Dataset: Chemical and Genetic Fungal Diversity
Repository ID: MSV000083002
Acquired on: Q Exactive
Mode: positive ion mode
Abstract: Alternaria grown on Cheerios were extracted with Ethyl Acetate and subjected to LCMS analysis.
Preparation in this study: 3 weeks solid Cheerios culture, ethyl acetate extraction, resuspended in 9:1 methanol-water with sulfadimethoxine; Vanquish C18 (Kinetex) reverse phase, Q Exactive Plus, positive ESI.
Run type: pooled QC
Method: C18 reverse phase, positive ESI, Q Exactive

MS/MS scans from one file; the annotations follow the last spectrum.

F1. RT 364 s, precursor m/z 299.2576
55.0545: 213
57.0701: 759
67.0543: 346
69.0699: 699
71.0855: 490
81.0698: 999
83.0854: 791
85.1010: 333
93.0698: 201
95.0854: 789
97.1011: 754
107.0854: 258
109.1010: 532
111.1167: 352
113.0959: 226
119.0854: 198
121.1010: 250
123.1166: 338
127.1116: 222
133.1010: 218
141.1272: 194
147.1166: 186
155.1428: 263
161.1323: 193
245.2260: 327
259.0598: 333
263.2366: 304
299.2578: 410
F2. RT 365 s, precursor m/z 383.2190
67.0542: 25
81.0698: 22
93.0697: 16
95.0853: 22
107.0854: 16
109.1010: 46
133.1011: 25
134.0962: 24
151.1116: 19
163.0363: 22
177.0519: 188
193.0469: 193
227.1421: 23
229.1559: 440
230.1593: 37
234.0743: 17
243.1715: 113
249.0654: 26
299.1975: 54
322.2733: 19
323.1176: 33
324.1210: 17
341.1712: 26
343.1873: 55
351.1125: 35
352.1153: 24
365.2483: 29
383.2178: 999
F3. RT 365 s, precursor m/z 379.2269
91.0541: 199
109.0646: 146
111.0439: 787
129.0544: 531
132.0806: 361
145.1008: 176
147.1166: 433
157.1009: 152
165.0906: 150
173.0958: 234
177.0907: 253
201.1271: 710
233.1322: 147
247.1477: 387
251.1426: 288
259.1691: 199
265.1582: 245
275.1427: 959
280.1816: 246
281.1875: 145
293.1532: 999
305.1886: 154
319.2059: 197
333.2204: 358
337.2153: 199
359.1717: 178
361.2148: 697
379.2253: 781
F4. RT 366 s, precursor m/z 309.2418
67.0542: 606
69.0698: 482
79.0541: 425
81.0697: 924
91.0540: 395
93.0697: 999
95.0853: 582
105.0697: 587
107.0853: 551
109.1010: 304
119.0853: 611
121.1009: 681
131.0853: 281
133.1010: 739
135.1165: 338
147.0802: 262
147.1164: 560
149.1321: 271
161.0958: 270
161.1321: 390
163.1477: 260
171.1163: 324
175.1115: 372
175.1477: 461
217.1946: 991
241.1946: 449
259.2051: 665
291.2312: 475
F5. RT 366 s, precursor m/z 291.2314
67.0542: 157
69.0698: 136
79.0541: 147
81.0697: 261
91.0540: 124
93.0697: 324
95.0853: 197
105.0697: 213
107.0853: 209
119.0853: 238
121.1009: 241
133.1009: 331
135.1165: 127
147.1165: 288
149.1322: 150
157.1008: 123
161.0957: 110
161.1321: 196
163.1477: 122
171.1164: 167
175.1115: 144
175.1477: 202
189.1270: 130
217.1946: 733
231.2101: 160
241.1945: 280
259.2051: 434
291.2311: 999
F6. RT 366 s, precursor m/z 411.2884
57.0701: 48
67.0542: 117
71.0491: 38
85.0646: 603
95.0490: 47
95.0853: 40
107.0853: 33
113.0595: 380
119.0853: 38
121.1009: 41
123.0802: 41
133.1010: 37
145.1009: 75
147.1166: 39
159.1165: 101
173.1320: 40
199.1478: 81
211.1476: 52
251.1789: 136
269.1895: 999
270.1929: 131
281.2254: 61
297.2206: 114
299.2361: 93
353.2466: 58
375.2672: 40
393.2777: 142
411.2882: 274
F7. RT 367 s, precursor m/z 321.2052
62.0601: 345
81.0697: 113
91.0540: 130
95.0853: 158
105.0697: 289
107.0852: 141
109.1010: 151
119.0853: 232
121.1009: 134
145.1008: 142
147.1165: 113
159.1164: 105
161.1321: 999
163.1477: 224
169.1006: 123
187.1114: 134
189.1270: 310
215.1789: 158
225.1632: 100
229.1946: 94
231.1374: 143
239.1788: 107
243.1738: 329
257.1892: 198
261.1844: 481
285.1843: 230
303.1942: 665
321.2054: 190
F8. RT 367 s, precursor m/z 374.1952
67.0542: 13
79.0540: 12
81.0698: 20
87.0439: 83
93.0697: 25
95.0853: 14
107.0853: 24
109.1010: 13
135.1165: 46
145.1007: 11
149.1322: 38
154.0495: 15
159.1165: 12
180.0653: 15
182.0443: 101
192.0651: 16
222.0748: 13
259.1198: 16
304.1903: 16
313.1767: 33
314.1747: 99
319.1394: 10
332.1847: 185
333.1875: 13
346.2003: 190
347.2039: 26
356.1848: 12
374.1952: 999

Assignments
F1 (299.2576): Ion formula C18H35O3+; adduct and structure open. Class: Fatty Acyls.
Assigned peaks: 299.2578 precursor; 263.2366 C18H31O+ loss of 2 H2O; 245.2260 C18H29+ loss of 3 H2O; 161.1323 C12H17+; 155.1428 C10H19O+; 147.1166 C11H15+; 141.1272 C9H17O+; 133.1010 C10H13+; 127.1116 C8H15O+; 123.1166 C9H15+; 121.1010 C9H13+; 119.0854 C9H11+; 113.0959 C7H13O+; 111.1167 C8H15+; 109.1010 C8H13+; 107.0854 C8H11+; 97.1011 C7H13+; 95.0854 C7H11+; 93.0698 C7H9+; 85.1010 C6H13+; 83.0854 C6H11+; 81.0698 C6H9+; 71.0855 C5H11+; 69.0699 C5H9+; 67.0543 C5H7+; 57.0701 C4H9+; 55.0545 C4H7+
F2 (383.2190): Ion C22H32NaO4+, likely [M+Na]+ of C22H32O4; structure open.
Assigned peaks: 383.2178 precursor; 343.1873 C19H28NaO4+ loss of C3H4; 341.1712 C19H26NaO4+ loss of C3H6; 299.1975 C18H28NaO2+ loss of C4H4O2; 243.1715 C15H24NaO+; 229.1559 C14H22NaO+; 227.1421 C16H19O+; 193.0469 C8H10NaO4+; 177.0519 C8H10NaO3+; 163.0363 C7H8NaO3+; 151.1116 C10H15O+; 133.1011 C10H13+; 109.1010 C8H13+; 95.0853 C7H11+; 81.0698 C6H9+; 67.0542 C5H7+
F3 (379.2269): Ion formula C25H31O3+; adduct and structure open.
Assigned peaks: 379.2253 precursor; 361.2148 C25H29O2+ loss of H2O; 337.2153 C23H29O2+ loss of C2H2O; 333.2204 C24H29O+ loss of CH2O2; 319.2059 C23H27O+ loss of C2H4O2; 305.1886 C22H25O+ loss of C3H6O2; 293.1532 C20H21O2+ loss of C5H10O; 280.1816 C20H24O+•; 275.1427 C20H19O+; 265.1582 C19H21O+; 259.1691 C17H23O2+; 251.1426 C18H19O+; 247.1477 C19H19+; 233.1322 C18H17+; 201.1271 C14H17O+; 177.0907 C11H13O2+; 173.0958 C12H13O+; 165.0906 C10H13O2+; 157.1009 C12H13+; 147.1166 C11H15+; 145.1008 C11H13+; 129.0544 C6H9O3+; 111.0439 C6H7O2+; 109.0646 C7H9O+; 91.0541 C7H7+
F4 (309.2418): Ion formula C19H33O3+; adduct and structure open.
Assigned peaks: 291.2312 C19H31O2+ loss of H2O; 259.2051 C18H27O+ loss of CH6O2; 241.1946 C18H25+ loss of CH8O3; 217.1946 C16H25+ loss of C3H8O3; 175.1477 C13H19+; 163.1477 C12H19+; 161.1321 C12H17+; 161.0958 C11H13O+; 149.1321 C11H17+; 147.1164 C11H15+; 147.0802 C10H11O+; 135.1165 C10H15+; 133.1010 C10H13+; 131.0853 C10H11+; 121.1009 C9H13+; 119.0853 C9H11+; 109.1010 C8H13+; 107.0853 C8H11+; 105.0697 C8H9+; 95.0853 C7H11+; 93.0697 C7H9+; 91.0540 C7H7+; 81.0697 C6H9+; 79.0541 C6H7+; 69.0698 C5H9+; 67.0542 C5H7+
F5 (291.2314): Ion formula C19H31O2+; adduct and structure open.
Assigned peaks: 291.2311 precursor; 259.2051 C18H27O+ loss of CH4O; 241.1945 C18H25+ loss of CH6O2; 231.2101 C17H27+ loss of C2H4O2; 217.1946 C16H25+ loss of C3H6O2; 189.1270 C13H17O+; 175.1477 C13H19+; 175.1115 C12H15O+; 163.1477 C12H19+; 161.1321 C12H17+; 161.0957 C11H13O+; 157.1008 C12H13+; 149.1322 C11H17+; 147.1165 C11H15+; 135.1165 C10H15+; 133.1009 C10H13+; 121.1009 C9H13+; 119.0853 C9H11+; 107.0853 C8H11+; 105.0697 C8H9+; 95.0853 C7H11+; 93.0697 C7H9+; 91.0540 C7H7+; 81.0697 C6H9+; 79.0541 C6H7+; 69.0698 C5H9+; 67.0542 C5H7+
F6 (411.2884): Ion formula C27H39O3+; adduct and structure open. Class: Steroids and steroid derivatives.
Assigned peaks: 411.2882 precursor; 393.2777 C27H37O2+ loss of H2O; 375.2672 C27H35O+ loss of 2 H2O; 353.2466 C24H33O2+ loss of C3H6O; 299.2361 C21H31O+; 297.2206 C21H29O+; 281.2254 C21H29+; 269.1895 C19H25O+; 251.1789 C19H23+; 211.1476 C16H19+; 199.1478 C15H19+; 159.1165 C12H15+; 145.1009 C11H13+; 123.0802 C8H11O+; 121.1009 C9H13+; 113.0595 C6H9O2+; 95.0490 C6H7O+; 85.0646 C5H9O+; 67.0542 C5H7+; 57.0701 C4H9+
F7 (321.2052): Ion C19H29O4+, likely [M+H]+ of C19H28O4; structure open.
Assigned peaks: 321.2054 precursor; 303.1942 C19H27O3+ loss of H2O; 285.1843 C19H25O2+ loss of 2 H2O; 261.1844 C17H25O2+ loss of C2H4O2; 257.1892 C18H25O+ loss of CH2O2 + H2O; 243.1738 C17H23O+ loss of C2H6O3; 239.1788 C18H23+ loss of CH6O4; 231.1374 C15H19O2+ loss of C4H10O2; 229.1946 C17H25+ loss of C2H4O4; 225.1632 C17H21+ loss of C2H8O4; 215.1789 C16H23+; 189.1270 C13H17O+; 187.1114 C13H15O+; 169.1006 C13H13+; 163.1477 C12H19+; 161.1321 C12H17+; 159.1164 C12H15+; 147.1165 C11H15+; 145.1008 C11H13+; 121.1009 C9H13+; 119.0853 C9H11+; 109.1010 C8H13+; 107.0852 C8H11+; 105.0697 C8H9+; 95.0853 C7H11+; 91.0540 C7H7+; 81.0697 C6H9+
F8 (374.1952): Ion formula C21H28NO5+; adduct and structure open.
Assigned peaks: 374.1952 precursor; 356.1848 C21H26NO4+ loss of H2O; 346.2003 C20H28NO4+ loss of CO; 332.1847 C19H26NO4+ loss of C2H2O; 314.1747 C19H24NO3+ loss of C2H4O2; 304.1903 C18H26NO3+ loss of C3H2O2; 222.0748 C11H12NO4+; 192.0651 C10H10NO3+; 182.0443 C8H8NO4+; 180.0653 C9H10NO3+; 159.1165 C12H15+; 154.0495 C7H8NO3+; 149.1322 C11H17+; 145.1007 C11H13+; 135.1165 C10H15+; 109.1010 C8H13+; 107.0853 C8H11+; 95.0853 C7H11+; 93.0697 C7H9+; 87.0439 C4H7O2+; 81.0698 C6H9+; 79.0540 C6H7+; 67.0542 C5H7+
